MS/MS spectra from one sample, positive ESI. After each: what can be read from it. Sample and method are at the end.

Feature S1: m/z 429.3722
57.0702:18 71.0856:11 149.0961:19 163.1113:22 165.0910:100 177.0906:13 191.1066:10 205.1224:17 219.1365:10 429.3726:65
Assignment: Composition C29H49O2+; not identified further. Class: Prenol lipids. Estimated probability 0.98. Elutes at 5.5 min.
Peaks:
- 57.0702 C4H9+
- 71.0856 C5H11+
- 149.0961 C10H13O+
- 163.1113 C11H15O+
- 165.0910 C10H13O2+
- 177.0906 C11H13O2+
- 191.1066 C12H15O2+
- 205.1224 C13H17O2+
- 429.3726 precursor

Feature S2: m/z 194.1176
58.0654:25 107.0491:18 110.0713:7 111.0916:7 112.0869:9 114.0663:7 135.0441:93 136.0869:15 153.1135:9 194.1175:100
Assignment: C11H16NO2+; most likely C11H15NO2 as [M+H]+. No structure assigned. Estimated probability 0.91. Elutes at 5.6 min.
Peaks:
- 58.0654 C3H8N+ (loss of C8H8O2)
- 107.0491 C7H7O+ (loss of C4H9NO)
- 135.0441 C8H7O2+ (loss of C3H9N)
- 194.1175 precursor

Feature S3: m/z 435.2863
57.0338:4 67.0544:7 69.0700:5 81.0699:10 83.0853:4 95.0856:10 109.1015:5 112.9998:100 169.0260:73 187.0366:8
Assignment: C22H44O6P+; most likely C22H43O6P as [M+H]+. No structure assigned. Estimated probability 0.98. Elutes at 5.6 min.
Possible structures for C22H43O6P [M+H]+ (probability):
- 0.15 CCCCCCCCC=CCCCCCCC=COCC(O)COP(=O)(O)OC (in silico)
- 0.85 none of these
Peaks:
- 57.0338 C3H5O+
- 67.0544 C5H7+
- 69.0700 C5H9+
- 81.0699 C6H9+
- 95.0856 C7H11+
- 109.1015 C8H13+
- 112.9998 CH6O4P+
- 169.0260 C4H10O5P+
- 187.0366 C4H12O6P+

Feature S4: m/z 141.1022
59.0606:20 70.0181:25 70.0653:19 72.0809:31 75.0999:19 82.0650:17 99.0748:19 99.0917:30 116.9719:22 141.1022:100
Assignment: Composition C7H13N2O+; not identified further. Estimated probability 0.96. Elutes at 5.6 min.
Possible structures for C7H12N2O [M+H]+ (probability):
- 0.10 1-[(4R)-4,5-dimethyl-3,4-dihydropyrazol-2-yl]ethanone, CC(=O)N1CC(C)C(C)=N1
- 0.06 1-(3,5-dimethyl-3,4-dihydropyrazol-2-yl)ethanone, CC(=O)N1N=C(C)CC1C
- 0.84 none of these
Peaks:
- 59.0606 C2H7N2+ (loss of C5H6O)
- 70.0653 C4H8N+ (loss of C3H5NO)
- 72.0809 C4H10N+ (loss of C3H3NO)
- 82.0650 C5H8N+ (loss of C2H5NO)
- 99.0917 C5H11N2+ (loss of C2H2O)
- 141.1022 precursor

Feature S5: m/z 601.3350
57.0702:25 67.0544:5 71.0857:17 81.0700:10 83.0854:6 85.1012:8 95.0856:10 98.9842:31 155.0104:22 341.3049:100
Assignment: [M+H]+ of LPI 18:0, C27H53O12P. Estimated probability 0.95. Elutes at 5.7 min.
Peaks:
- 57.0702 C4H9+
- 67.0544 C5H7+
- 71.0857 C5H11+
- 81.0700 C6H9+
- 83.0854 C6H11+
- 85.1012 C6H13+
- 95.0856 C7H11+
- 98.9842 H4O4P+
- 155.0104 C3H8O5P+
- 341.3049 C21H41O3+

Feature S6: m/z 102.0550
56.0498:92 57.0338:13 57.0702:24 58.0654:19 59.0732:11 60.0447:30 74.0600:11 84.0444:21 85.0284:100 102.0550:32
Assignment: Composition C4H8NO2+; not identified further. Estimated probability 1.00. Elutes at 5.7 min.
Possible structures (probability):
- 0.12 Homoserine lactone, NC1CCOC1=O as [M+H]+
- 0.06 2-aminobut-3-enoic acid, C=CC(N)C(=O)O as [M+H]+
- 0.05 4-aminooxolan-2-one, NC1COC(=O)C1 as [M+H]+
- 0.05 .gamma.-Amino-.beta.-hydroxybutyric acid, NCC(O)CC(=O)O as [M+H-H2O]+
- 0.04 5-aminooxolan-2-one, NC1CCC(=O)O1 as [M+H]+
- 0.68 none of these
Peaks:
- 56.0498 C3H6N+ (loss of CH2O2)
- 57.0338 C3H5O+ (loss of CH3NO)
- 58.0654 C3H8N+ (loss of CO2)
- 60.0447 C2H6NO+ (loss of C2H2O)
- 74.0600 C3H8NO+ (loss of CO)
- 84.0444 C4H6NO+ (loss of H2O)
- 85.0284 C4H5O2+ (loss of NH3)
- 102.0550 precursor

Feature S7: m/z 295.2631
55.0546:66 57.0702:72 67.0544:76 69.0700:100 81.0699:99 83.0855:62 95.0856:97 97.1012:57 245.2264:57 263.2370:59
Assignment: Composition C19H35O2+; not identified further. Estimated probability 1.00. Elutes at 5.7 min.
Peaks:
- 55.0546 C4H7+
- 57.0702 C4H9+
- 67.0544 C5H7+
- 69.0700 C5H9+
- 81.0699 C6H9+
- 83.0855 C6H11+
- 95.0856 C7H11+
- 97.1012 C7H13+ (loss of C12H22O2)
- 245.2264 C18H29+ (loss of CH6O2)
- 263.2370 C18H31O+ (loss of CH4O)

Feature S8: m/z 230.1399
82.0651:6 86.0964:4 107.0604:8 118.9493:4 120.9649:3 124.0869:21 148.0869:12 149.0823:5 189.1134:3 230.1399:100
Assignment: Composition C12H16N5+; not identified further. Class: Diazines. Estimated probability 0.91. Elutes at 5.7 min.
Peaks:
- 82.0651 C5H8N+ (loss of C7H8N4)
- 86.0964 C5H12N+ (loss of C7H4N4)
- 107.0604 C6H7N2+ (loss of C6H9N3)
- 124.0869 C6H10N3+ (loss of C6H6N2)
- 148.0869 C8H10N3+ (loss of C4H6N2)
- 149.0823 C7H9N4+ (loss of C5H7N)
- 189.1134 C10H13N4+ (loss of C2H3N)
- 230.1399 precursor

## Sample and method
Organism or sample type: Mus musculus
Instrument: Q Exactive
Time: 89 days post infection
Distance from anus: 35 cm
Setting: jejunum
Material: small intestine tissue
Health: healthy
Treatment: uninfected control
Method: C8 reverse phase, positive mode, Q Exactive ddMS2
Dataset: Mice GIMap Small-Intestine Positive
